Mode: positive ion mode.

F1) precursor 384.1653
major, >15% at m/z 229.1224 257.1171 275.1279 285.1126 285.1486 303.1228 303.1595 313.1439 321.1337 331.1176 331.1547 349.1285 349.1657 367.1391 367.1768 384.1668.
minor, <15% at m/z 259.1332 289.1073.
Composition C18H26NO8+; not identified further. Estimated probability 1.00. RT = 4.4 min.
Annotated peaks: 229.1224: C15H17O2+ | 257.1171: C16H17O3+ | 259.1332: C16H19O3+ | 275.1279: C16H19O4+ | 285.1126: C17H17O4+ loss of CH9NO4 | 289.1073: C16H17O5+ loss of C2H9NO3 | 303.1228: C17H19O5+ loss of CH7NO3 | 321.1337: C17H21O6+ loss of CH5NO2 | 331.1176: C18H19O6+ loss of 2 H2O + NH3 | 349.1285: C18H21O7+ loss of H2O + NH3 | 367.1391: C18H23O8+ loss of NH3 | 384.1668: C18H26NO8+ (precursor)

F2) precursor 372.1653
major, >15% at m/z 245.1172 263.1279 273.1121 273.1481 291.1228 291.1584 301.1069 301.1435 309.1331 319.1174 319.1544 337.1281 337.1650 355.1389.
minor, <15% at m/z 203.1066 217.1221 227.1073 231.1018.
C17H26NO8+; most likely C17H22O8 as [M+NH4]+. No structure assigned. Estimated probability 0.96. RT = 4.4 min.
Annotated peaks: 203.1066: C13H15O2+ | 217.1221: C14H17O2+ | 227.1073: C15H15O2+ | 231.1018: C14H15O3+ | 245.1172: C15H17O3+ | 263.1279: C15H19O4+ | 273.1121: C16H17O4+ loss of CH9NO4 | 291.1228: C16H19O5+ loss of CH7NO3 | 301.1069: C17H17O5+ loss of H9NO3 | 309.1331: C16H21O6+ loss of CH5NO2 | 319.1174: C17H19O6+ loss of 2 H2O + NH3 | 337.1281: C17H21O7+ loss of H2O + NH3 | 355.1389: C17H23O8+ loss of NH3

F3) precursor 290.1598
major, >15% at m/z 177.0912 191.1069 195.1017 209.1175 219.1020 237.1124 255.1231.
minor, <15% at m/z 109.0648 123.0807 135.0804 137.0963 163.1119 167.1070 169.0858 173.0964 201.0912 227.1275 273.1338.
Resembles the [M+H]+ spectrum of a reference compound (NC(CCCCCC(=O)O)CCCCC(=O)O, m/z 246.1700); the precursor differs by +CO2. So [M+H]+ of C13H23NO6. The formula is firmer than the structure. RT = 4.5 min.
Annotated peaks: 109.0648: C7H9O+ | 167.1070: C10H15O2+ | 177.0912: C11H13O2+ | 191.1069: C12H15O2+ loss of CH9NO4 | 195.1017: C11H15O3+ loss of C2H9NO3 | 201.0912: C13H13O2+ loss of H11NO4 | 209.1175: C12H17O3+ loss of CH7NO3 | 219.1020: C13H15O3+ loss of H9NO3 | 237.1124: C13H17O4+ loss of 2 H2O + NH3 | 255.1231: C13H19O5+ loss of H2O + NH3 | 273.1338: C13H21O6+ loss of NH3

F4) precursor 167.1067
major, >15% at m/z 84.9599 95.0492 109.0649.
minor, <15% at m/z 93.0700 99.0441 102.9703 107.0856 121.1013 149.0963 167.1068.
Composition C10H15O2+; not identified further. Estimated probability 1.00. RT = 4.5 min.
Annotated peaks: 95.0492: C6H7O+ loss of C4H8O | 107.0856: C8H11+ loss of C2H4O2 | 109.0649: C7H9O+ loss of C3H6O | 149.0963: C10H13O+ loss of H2O | 167.1068: C10H15O2+ (precursor)

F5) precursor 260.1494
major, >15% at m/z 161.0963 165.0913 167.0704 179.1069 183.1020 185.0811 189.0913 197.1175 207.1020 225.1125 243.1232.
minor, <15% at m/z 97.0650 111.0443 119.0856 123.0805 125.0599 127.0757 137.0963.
C12H22NO5+; most likely C12H18O5 as [M+NH4]+. No structure assigned. Estimated probability 0.97. RT = 4.5 min.
Annotated peaks: 97.0650: C6H9O+ | 111.0443: C6H7O2+ | 119.0856: C9H11+ | 123.0805: C8H11O+ | 125.0599: C7H9O2+ | 127.0757: C7H11O2+ | 137.0963: C9H13O+ | 161.0963: C11H13O+ loss of CH9NO4 | 165.0913: C10H13O2+ loss of C2H9NO3 | 167.0704: C9H11O3+ loss of C3H11NO2 | 179.1069: C11H15O2+ loss of CH7NO3 | 183.1020: C10H15O3+ loss of C2H7NO2 | 185.0811: C9H13O4+ loss of C3H9NO | 189.0913: C12H13O2+ loss of H9NO3 | 197.1175: C11H17O3+ loss of CH5NO2 | 207.1020: C12H15O3+ loss of 2 H2O + NH3 | 225.1125: C12H17O4+ loss of H2O + NH3 | 243.1232: C12H19O5+ loss of NH3

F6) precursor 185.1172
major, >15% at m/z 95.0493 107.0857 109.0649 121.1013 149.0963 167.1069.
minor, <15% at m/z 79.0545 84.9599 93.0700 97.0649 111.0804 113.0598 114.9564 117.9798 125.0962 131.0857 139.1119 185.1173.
Composition C10H17O3+; not identified further. Estimated probability 1.00. RT = 4.5 min.
Annotated peaks: 93.0700: C7H9+ loss of C3H8O3 | 95.0493: C6H7O+ loss of C4H10O2 | 107.0857: C8H11+ loss of C2H6O3 | 109.0649: C7H9O+ loss of C3H8O2 | 121.1013: C9H13+ loss of CH2O2 + H2O | 125.0962: C8H13O+ loss of C2H4O2 | 131.0857: C10H11+ loss of 3 H2O | 139.1119: C9H15O+ loss of CH2O2 | 149.0963: C10H13O+ loss of 2 H2O | 167.1069: C10H15O2+ loss of H2O | 185.1173: C10H17O3+ (precursor)

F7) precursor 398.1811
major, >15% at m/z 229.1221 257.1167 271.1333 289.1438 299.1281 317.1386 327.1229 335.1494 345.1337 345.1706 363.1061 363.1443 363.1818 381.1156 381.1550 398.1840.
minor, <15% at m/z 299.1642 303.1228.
Composition C19H28NO8+; not identified further. Estimated probability 1.00. RT = 4.5 min.
Annotated peaks: 229.1221: C15H17O2+ | 257.1167: C16H17O3+ | 271.1333: C17H19O3+ | 289.1438: C17H21O4+ | 299.1281: C18H19O4+ loss of CH9NO4 | 303.1228: C17H19O5+ loss of C2H9NO3 | 317.1386: C18H21O5+ loss of CH7NO3 | 327.1229: C19H19O5+ loss of H9NO3 | 335.1494: C18H23O6+ loss of CH5NO2 | 345.1337: C19H21O6+ loss of 2 H2O + NH3 | 363.1443: C19H23O7+ loss of H2O + NH3 | 381.1550: C19H25O8+ loss of NH3 | 398.1840: C19H28NO8+ (precursor)

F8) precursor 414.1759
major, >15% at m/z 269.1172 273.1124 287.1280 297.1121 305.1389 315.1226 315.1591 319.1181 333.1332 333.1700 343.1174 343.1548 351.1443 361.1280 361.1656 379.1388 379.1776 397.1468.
C19H28NO9+; most likely C19H24O9 as [M+NH4]+. No structure assigned. Estimated probability 0.97. RT = 4.5 min.
Annotated peaks: 269.1172: C17H17O3+ | 273.1124: C16H17O4+ | 287.1280: C17H19O4+ | 297.1121: C18H17O4+ | 305.1389: C17H21O5+ | 315.1226: C18H19O5+ loss of CH9NO4 | 319.1181: C17H19O6+ loss of C2H9NO3 | 333.1332: C18H21O6+ loss of CH7NO3 | 343.1174: C19H19O6+ loss of H9NO3 | 351.1443: C18H23O7+ loss of CH5NO2 | 361.1280: C19H21O7+ loss of 2 H2O + NH3 | 379.1388: C19H23O8+ loss of H2O + NH3

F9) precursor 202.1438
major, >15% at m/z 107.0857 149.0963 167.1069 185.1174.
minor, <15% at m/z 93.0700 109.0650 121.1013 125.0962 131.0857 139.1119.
C10H20NO3+; most likely C10H16O3 as [M+NH4]+. No structure assigned. Class: Lactones. Estimated probability 0.99. RT = 4.5 min.
Possible structures for C10H16O3 [M+NH4]+ (probability): CC(=O)CCCCC1CCC(=O)O1 (in silico), p=0.17 | CC(=O)CCC1CC(=O)OC1(C)C, p=0.03 | 6,6-dimethyl-5-(2-oxopropyl)oxan-2-one, CC(=O)CC1CCC(=O)OC1(C)C, p=0.03 | something else, p=0.77
Annotated peaks: 107.0857: C8H11+ loss of C2H9NO3 | 109.0650: C7H9O+ loss of C3H11NO2 | 121.1013: C9H13+ loss of CH7NO3 | 125.0962: C8H13O+ loss of C2H7NO2 | 131.0857: C10H11+ loss of H9NO3 | 139.1119: C9H15O+ loss of CH5NO2 | 149.0963: C10H13O+ loss of 2 H2O + NH3 | 167.1069: C10H15O2+ loss of H2O + NH3 | 185.1174: C10H17O3+ loss of NH3

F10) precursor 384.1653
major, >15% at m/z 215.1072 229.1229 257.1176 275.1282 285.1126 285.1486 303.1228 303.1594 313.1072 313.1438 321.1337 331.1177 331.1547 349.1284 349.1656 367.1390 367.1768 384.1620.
Composition C18H26NO8+; not identified further. Estimated probability 1.00. RT = 4.5 min.
Annotated peaks: 215.1072: C14H15O2+ | 229.1229: C15H17O2+ | 257.1176: C16H17O3+ | 275.1282: C16H19O4+ | 285.1126: C17H17O4+ loss of CH9NO4 | 303.1228: C17H19O5+ loss of CH7NO3 | 313.1072: C18H17O5+ loss of H9NO3 | 321.1337: C17H21O6+ loss of CH5NO2 | 331.1177: C18H19O6+ loss of 2 H2O + NH3 | 349.1284: C18H21O7+ loss of H2O + NH3 | 367.1390: C18H23O8+ loss of NH3 | 384.1620: C18H26NO8+ (precursor)

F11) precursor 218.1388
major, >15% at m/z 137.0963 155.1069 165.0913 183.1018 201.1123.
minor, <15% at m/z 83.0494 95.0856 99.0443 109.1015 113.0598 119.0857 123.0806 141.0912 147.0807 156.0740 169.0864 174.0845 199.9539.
Composition C10H20NO4+; not identified further. Estimated probability 1.00. RT = 4.5 min.
Annotated peaks: 83.0494: C5H7O+ | 95.0856: C7H11+ | 99.0443: C5H7O2+ | 109.1015: C8H13+ | 113.0598: C6H9O2+ | 119.0857: C9H11+ loss of CH9NO4 | 123.0806: C8H11O+ loss of C2H9NO3 | 137.0963: C9H13O+ loss of CH7NO3 | 141.0912: C8H13O2+ loss of C2H7NO2 | 147.0807: C10H11O+ loss of H9NO3 | 155.1069: C9H15O2+ loss of CH5NO2 | 165.0913: C10H13O2+ loss of 2 H2O + NH3 | 183.1018: C10H15O3+ loss of H2O + NH3 | 201.1123: C10H17O4+ loss of NH3

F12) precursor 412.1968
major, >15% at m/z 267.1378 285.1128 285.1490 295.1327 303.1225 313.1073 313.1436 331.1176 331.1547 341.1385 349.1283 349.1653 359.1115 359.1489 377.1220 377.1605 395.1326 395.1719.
C20H30NO8+; most likely C20H26O8 as [M+NH4]+. No structure assigned. Estimated probability 0.99. RT = 4.6 min.
Annotated peaks: 267.1378: C18H19O2+ | 285.1128: C17H17O4+ | 285.1490: C18H21O3+ | 295.1327: C19H19O3+ | 303.1225: C17H19O5+ | 313.1073: C18H17O5+ loss of C2H13NO3 | 313.1436: C19H21O4+ loss of CH9NO4 | 331.1176: C18H19O6+ loss of C2H11NO2 | 331.1547: C19H23O5+ loss of CH7NO3 | 341.1385: C20H21O5+ loss of H9NO3 | 349.1283: C18H21O7+ loss of C2H9NO | 349.1653: C19H25O6+ loss of CH5NO2 | 359.1489: C20H23O6+ loss of 2 H2O + NH3 | 377.1605: C20H25O7+ loss of H2O + NH3

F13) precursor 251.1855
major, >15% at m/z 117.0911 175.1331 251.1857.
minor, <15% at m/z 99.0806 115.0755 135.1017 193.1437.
C12H27O5+; most likely C12H26O5 as [M+H]+. No structure assigned. Class: Organooxygen compounds. Estimated probability 0.99. RT = 4.6 min.
Possible structures for C12H26O5 [M+H]+ (probability): CC(O)COCC(C)OC(C)COCC(C)O, p=0.29 | Tetrapropylene glycol, CC(O)COC(C)COC(C)COC(C)CO, p=0.18 | CC(O)COC(C)COCC(C)OCC(C)O, p=0.17 | 1-[2-[2-(2-hydroxypropoxy)propoxy]propoxy]propan-2-ol, CC(O)COCC(C)OCC(C)OCC(C)O, p=0.09 | 3-[3-[3-(3-hydroxypropoxy)propoxy]propoxy]propan-1-ol, OCCCOCCCOCCCOCCCO, p=0.09 | something else, p=0.18
Annotated peaks: 99.0806: C6H11O+ | 117.0911: C6H13O2+ | 175.1331: C9H19O3+ loss of C3H8O2 | 251.1857: C12H27O5+ (precursor)

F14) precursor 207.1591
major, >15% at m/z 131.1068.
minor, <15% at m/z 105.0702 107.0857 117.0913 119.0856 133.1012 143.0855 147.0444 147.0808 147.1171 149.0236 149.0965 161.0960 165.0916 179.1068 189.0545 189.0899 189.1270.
C10H23O4+; most likely C10H22O4 as [M+H]+. No structure assigned. Class: Organooxygen compounds. Estimated probability 0.98. RT = 4.6 min.
Annotated peaks: 105.0702: C8H9+ | 107.0857: C8H11+ | 117.0913: C6H13O2+ loss of C4H10O2 | 119.0856: C9H11+ loss of CH12O4 | 131.1068: C7H15O2+ loss of C3H8O2

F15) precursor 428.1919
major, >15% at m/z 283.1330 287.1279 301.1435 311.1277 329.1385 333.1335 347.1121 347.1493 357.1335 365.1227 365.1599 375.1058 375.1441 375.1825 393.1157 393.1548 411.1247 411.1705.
C20H30NO9+; most likely C20H26O9 as [M+NH4]+. No structure assigned. Estimated probability 0.98. RT = 4.6 min.
Annotated peaks: 283.1330: C18H19O3+ | 287.1279: C17H19O4+ | 301.1435: C18H21O4+ | 311.1277: C19H19O4+ | 329.1385: C19H21O5+ loss of CH9NO4 | 333.1335: C18H21O6+ loss of C2H9NO3 | 347.1121: C18H19O7+ loss of C2H11NO2 | 347.1493: C19H23O6+ loss of CH7NO3 | 357.1335: C20H21O6+ loss of H9NO3 | 365.1227: C18H21O8+ loss of C2H9NO | 365.1599: C19H25O7+ loss of CH5NO2 | 375.1441: C20H23O7+ loss of 2 H2O + NH3 | 393.1548: C20H25O8+ loss of H2O + NH3

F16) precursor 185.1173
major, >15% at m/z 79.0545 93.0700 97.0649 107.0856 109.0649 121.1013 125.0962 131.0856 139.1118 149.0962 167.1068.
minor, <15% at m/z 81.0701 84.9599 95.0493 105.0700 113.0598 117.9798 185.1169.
Composition C10H17O3+; not identified further. Estimated probability 1.00. RT = 4.6 min.
Annotated peaks: 79.0545: C6H7+ | 81.0701: C6H9+ | 93.0700: C7H9+ loss of C3H8O3 | 95.0493: C6H7O+ loss of C4H10O2 | 97.0649: C6H9O+ loss of C4H8O2 | 105.0700: C8H9+ loss of C2H8O3 | 107.0856: C8H11+ loss of C2H6O3 | 109.0649: C7H9O+ loss of C3H8O2 | 113.0598: C6H9O2+ loss of C4H8O | 121.1013: C9H13+ loss of CH2O2 + H2O | 125.0962: C8H13O+ loss of C2H4O2 | 131.0856: C10H11+ loss of 3 H2O | 139.1118: C9H15O+ loss of CH2O2 | 149.0962: C10H13O+ loss of 2 H2O | 167.1068: C10H15O2+ loss of H2O | 185.1169: C10H17O3+ (precursor)

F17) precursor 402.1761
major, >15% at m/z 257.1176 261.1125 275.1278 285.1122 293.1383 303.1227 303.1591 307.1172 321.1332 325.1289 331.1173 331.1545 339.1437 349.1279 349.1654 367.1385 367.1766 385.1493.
C18H28NO9+; most likely C18H24O9 as [M+NH4]+. No structure assigned. Estimated probability 0.95. RT = 4.6 min.
Annotated peaks: 257.1176: C16H17O3+ | 261.1125: C15H17O4+ | 275.1278: C16H19O4+ | 285.1122: C17H17O4+ | 293.1383: C16H21O5+ | 303.1227: C17H19O5+ loss of CH9NO4 | 307.1172: C16H19O6+ loss of C2H9NO3 | 321.1332: C17H21O6+ loss of CH7NO3 | 325.1289: C16H21O7+ loss of C2H7NO2 | 331.1173: C18H19O6+ loss of H9NO3 | 339.1437: C17H23O7+ loss of CH5NO2 | 349.1279: C18H21O7+ loss of 2 H2O + NH3 | 367.1385: C18H23O8+ loss of H2O + NH3 | 385.1493: C18H25O9+ loss of NH3

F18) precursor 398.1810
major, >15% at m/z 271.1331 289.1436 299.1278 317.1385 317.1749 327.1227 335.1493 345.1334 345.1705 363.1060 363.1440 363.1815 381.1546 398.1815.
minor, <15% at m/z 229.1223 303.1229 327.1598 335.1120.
C19H28NO8+; most likely C19H24O8 as [M+NH4]+. No structure assigned. Estimated probability 0.98. RT = 4.6 min.
Annotated peaks: 229.1223: C15H17O2+ | 271.1331: C17H19O3+ | 289.1436: C17H21O4+ | 299.1278: C18H19O4+ loss of CH9NO4 | 303.1229: C17H19O5+ loss of C2H9NO3 | 317.1385: C18H21O5+ loss of CH7NO3 | 327.1227: C19H19O5+ loss of H9NO3 | 335.1120: C17H19O7+ loss of C2H9NO | 335.1493: C18H23O6+ loss of CH5NO2 | 345.1334: C19H21O6+ loss of 2 H2O + NH3 | 363.1440: C19H23O7+ loss of H2O + NH3 | 381.1546: C19H25O8+ loss of NH3 | 398.1815: C19H28NO8+ (precursor)

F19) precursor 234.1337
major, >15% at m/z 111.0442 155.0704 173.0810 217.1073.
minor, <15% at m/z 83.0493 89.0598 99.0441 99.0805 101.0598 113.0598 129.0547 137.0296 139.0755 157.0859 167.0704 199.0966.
Composition C10H20NO5+; not identified further. Estimated probability 1.00. RT = 4.6 min.
Annotated peaks: 111.0442: C6H7O2+ | 129.0547: C6H9O3+ | 139.0755: C8H11O2+ loss of C2H9NO3 | 155.0704: C8H11O3+ loss of C2H9NO2 | 173.0810: C8H13O4+ loss of C2H7NO | 199.0966: C10H15O4+ loss of H2O + NH3 | 217.1073: C10H17O5+ loss of NH3

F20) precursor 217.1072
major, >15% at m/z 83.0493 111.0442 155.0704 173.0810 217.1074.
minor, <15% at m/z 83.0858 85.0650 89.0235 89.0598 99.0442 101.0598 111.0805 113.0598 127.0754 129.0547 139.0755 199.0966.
Composition C10H17O5+; not identified further. Estimated probability 0.99. RT = 4.6 min.
Annotated peaks: 83.0493: C5H7O+ | 89.0598: C4H9O2+ | 101.0598: C5H9O2+ | 111.0442: C6H7O2+ | 127.0754: C7H11O2+ loss of C3H6O3 | 129.0547: C6H9O3+ loss of C4H8O2 | 155.0704: C8H11O3+ loss of C2H6O2 | 173.0810: C8H13O4+ loss of C2H4O | 199.0966: C10H15O4+ loss of H2O | 217.1074: C10H17O5+ (precursor)

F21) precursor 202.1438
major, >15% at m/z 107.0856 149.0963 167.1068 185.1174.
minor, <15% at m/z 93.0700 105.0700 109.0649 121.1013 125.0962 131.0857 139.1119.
C10H20NO3+; most likely C10H16O3 as [M+NH4]+. No structure assigned. Estimated probability 0.99. RT = 4.6 min.
Possible structures for C10H16O3 [M+NH4]+ (probability): CC(=O)CCCCC1CCC(=O)O1 (in silico), p=0.17 | CC(=O)CCC1CC(=O)OC1(C)C, p=0.03 | 6,6-dimethyl-5-(2-oxopropyl)oxan-2-one, CC(=O)CC1CCC(=O)OC1(C)C, p=0.03 | something else, p=0.77
Annotated peaks: 107.0856: C8H11+ loss of C2H9NO3 | 109.0649: C7H9O+ loss of C3H11NO2 | 121.1013: C9H13+ loss of CH7NO3 | 125.0962: C8H13O+ loss of C2H7NO2 | 131.0857: C10H11+ loss of H9NO3 | 139.1119: C9H15O+ loss of CH5NO2 | 149.0963: C10H13O+ loss of 2 H2O + NH3 | 167.1068: C10H15O2+ loss of H2O + NH3 | 185.1174: C10H17O3+ loss of NH3

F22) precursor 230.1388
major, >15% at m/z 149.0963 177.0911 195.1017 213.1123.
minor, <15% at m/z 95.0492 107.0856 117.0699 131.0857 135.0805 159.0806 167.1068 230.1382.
C11H20NO4+; most likely C11H16O4 as [M+NH4]+. No structure assigned. Estimated probability 0.97. RT = 4.6 min.
Annotated peaks: 95.0492: C6H7O+ | 107.0856: C8H11+ | 131.0857: C10H11+ loss of CH9NO4 | 149.0963: C10H13O+ loss of CH7NO3 | 159.0806: C11H11O+ loss of H9NO3 | 167.1068: C10H15O2+ loss of CH5NO2 | 177.0911: C11H13O2+ loss of 2 H2O + NH3 | 195.1017: C11H15O3+ loss of H2O + NH3 | 213.1123: C11H17O4+ loss of NH3 | 230.1382: C11H20NO4+ (precursor)

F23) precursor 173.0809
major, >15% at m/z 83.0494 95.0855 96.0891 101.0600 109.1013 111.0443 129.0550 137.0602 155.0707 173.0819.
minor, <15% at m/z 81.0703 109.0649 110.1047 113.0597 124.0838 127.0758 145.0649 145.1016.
Composition C8H13O4+; not identified further. May be an in-source fragment. Estimated probability 0.91. RT = 4.7 min.
Annotated peaks: 81.0703: C6H9+ loss of C2H4O4 | 83.0494: C5H7O+ loss of C3H6O3 | 95.0855: C7H11+ loss of CH2O4 | 101.0600: C5H9O2+ loss of C3H4O2 | 109.0649: C7H9O+ loss of CH2O2 + H2O | 111.0443: C6H7O2+ loss of C2H6O2 | 113.0597: C6H9O2+ loss of C2H4O2 | 127.0758: C7H11O2+ loss of CH2O2 | 129.0550: C6H9O3+ loss of C2H4O | 137.0602: C8H9O2+ loss of 2 H2O | 155.0707: C8H11O3+ loss of H2O | 173.0819: C8H13O4+ (precursor)

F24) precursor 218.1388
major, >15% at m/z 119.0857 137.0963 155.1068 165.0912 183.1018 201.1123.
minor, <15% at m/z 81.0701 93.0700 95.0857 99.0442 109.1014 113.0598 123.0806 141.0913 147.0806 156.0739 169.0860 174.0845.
Composition C10H20NO4+; not identified further. Estimated probability 1.00. RT = 4.7 min.
Annotated peaks: 93.0700: C7H9+ | 95.0857: C7H11+ | 109.1014: C8H13+ | 113.0598: C6H9O2+ | 119.0857: C9H11+ loss of CH9NO4 | 123.0806: C8H11O+ loss of C2H9NO3 | 137.0963: C9H13O+ loss of CH7NO3 | 155.1068: C9H15O2+ loss of CH5NO2 | 165.0912: C10H13O2+ loss of 2 H2O + NH3 | 183.1018: C10H15O3+ loss of H2O + NH3 | 201.1123: C10H17O4+ loss of NH3

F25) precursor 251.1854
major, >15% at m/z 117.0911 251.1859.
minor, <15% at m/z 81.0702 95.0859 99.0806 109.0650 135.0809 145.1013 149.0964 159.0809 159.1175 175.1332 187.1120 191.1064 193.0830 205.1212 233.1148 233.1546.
C12H27O5+; most likely C12H26O5 as [M+H]+. No structure assigned. Class: Organooxygen compounds. Estimated probability 0.98. RT = 4.7 min.
Annotated peaks: 81.0702: C6H9+ | 95.0859: C7H11+ | 99.0806: C6H11O+ | 109.0650: C7H9O+ | 117.0911: C6H13O2+ | 135.0809: C9H11O+ | 149.0964: C10H13O+ | 175.1332: C9H19O3+ loss of C3H8O2 | 251.1859: C12H27O5+ (precursor)

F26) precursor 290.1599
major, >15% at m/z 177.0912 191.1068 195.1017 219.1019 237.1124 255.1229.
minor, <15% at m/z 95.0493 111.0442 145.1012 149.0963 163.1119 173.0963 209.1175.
C13H24NO6+; most likely C13H20O6 as [M+NH4]+. No structure assigned. Estimated probability 0.96. RT = 4.7 min.
Annotated peaks: 163.1119: C11H15O+ | 177.0912: C11H13O2+ | 191.1068: C12H15O2+ loss of CH9NO4 | 195.1017: C11H15O3+ loss of C2H9NO3 | 209.1175: C12H17O3+ loss of CH7NO3 | 219.1019: C13H15O3+ loss of H9NO3 | 237.1124: C13H17O4+ loss of 2 H2O + NH3 | 255.1229: C13H19O5+ loss of H2O + NH3

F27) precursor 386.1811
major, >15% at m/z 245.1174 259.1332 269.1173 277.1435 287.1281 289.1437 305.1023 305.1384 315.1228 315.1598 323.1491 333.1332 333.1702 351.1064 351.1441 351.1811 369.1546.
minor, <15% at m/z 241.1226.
C18H28NO8+; most likely C18H24O8 as [M+NH4]+. No structure assigned. Estimated probability 0.99. RT = 4.7 min.
Annotated peaks: 241.1226: C16H17O2+ | 245.1174: C15H17O3+ | 259.1332: C16H19O3+ | 269.1173: C17H17O3+ | 277.1435: C16H21O4+ | 287.1281: C17H19O4+ loss of CH9NO4 | 289.1437: C17H21O4+ loss of CH7NO4 | 305.1023: C16H17O6+ loss of C2H11NO2 | 305.1384: C17H21O5+ loss of CH7NO3 | 315.1228: C18H19O5+ loss of H9NO3 | 323.1491: C17H23O6+ loss of CH5NO2 | 333.1332: C18H21O6+ loss of 2 H2O + NH3 | 351.1441: C18H23O7+ loss of H2O + NH3 | 369.1546: C18H25O8+ loss of NH3

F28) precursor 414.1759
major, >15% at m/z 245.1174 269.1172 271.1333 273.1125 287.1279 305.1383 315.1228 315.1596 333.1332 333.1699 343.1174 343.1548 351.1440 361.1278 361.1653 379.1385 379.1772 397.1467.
C19H28NO9+; most likely C19H24O9 as [M+NH4]+. No structure assigned. Estimated probability 0.96. RT = 4.7 min.
Annotated peaks: 245.1174: C15H17O3+ | 269.1172: C17H17O3+ | 271.1333: C17H19O3+ | 273.1125: C16H17O4+ | 287.1279: C17H19O4+ | 305.1383: C17H21O5+ | 315.1228: C18H19O5+ loss of CH9NO4 | 333.1332: C18H21O6+ loss of CH7NO3 | 343.1174: C19H19O6+ loss of H9NO3 | 351.1440: C18H23O7+ loss of CH5NO2 | 361.1278: C19H21O7+ loss of 2 H2O + NH3 | 379.1385: C19H23O8+ loss of H2O + NH3

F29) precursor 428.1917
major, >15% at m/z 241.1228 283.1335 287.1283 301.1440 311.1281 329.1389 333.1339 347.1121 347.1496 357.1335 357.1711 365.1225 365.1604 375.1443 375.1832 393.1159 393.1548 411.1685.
C20H30NO9+; most likely C20H26O9 as [M+NH4]+. No structure assigned. Estimated probability 0.99. RT = 4.7 min.
Annotated peaks: 283.1335: C18H19O3+ | 287.1283: C17H19O4+ | 301.1440: C18H21O4+ | 311.1281: C19H19O4+ | 329.1389: C19H21O5+ loss of CH9NO4 | 333.1339: C18H21O6+ loss of C2H9NO3 | 347.1121: C18H19O7+ loss of C2H11NO2 | 347.1496: C19H23O6+ loss of CH7NO3 | 357.1335: C20H21O6+ loss of H9NO3 | 365.1225: C18H21O8+ loss of C2H9NO | 365.1604: C19H25O7+ loss of CH5NO2 | 375.1443: C20H23O7+ loss of 2 H2O + NH3 | 393.1548: C20H25O8+ loss of H2O + NH3

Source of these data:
Source given for the study: environmental samples
Instrument: Q Exactive
Preparation in this study: Seawater (200 L) filtered, acidified, solid phase extracted (PPL), eluted; analysed by LC-MS/MS in positive mode, data-dependent acquisition, Q Exactive.
Run details: setting: pier surface seawater; extract: solid phase extraction (PPL); material: surface seawater dissolved organic matter
Title: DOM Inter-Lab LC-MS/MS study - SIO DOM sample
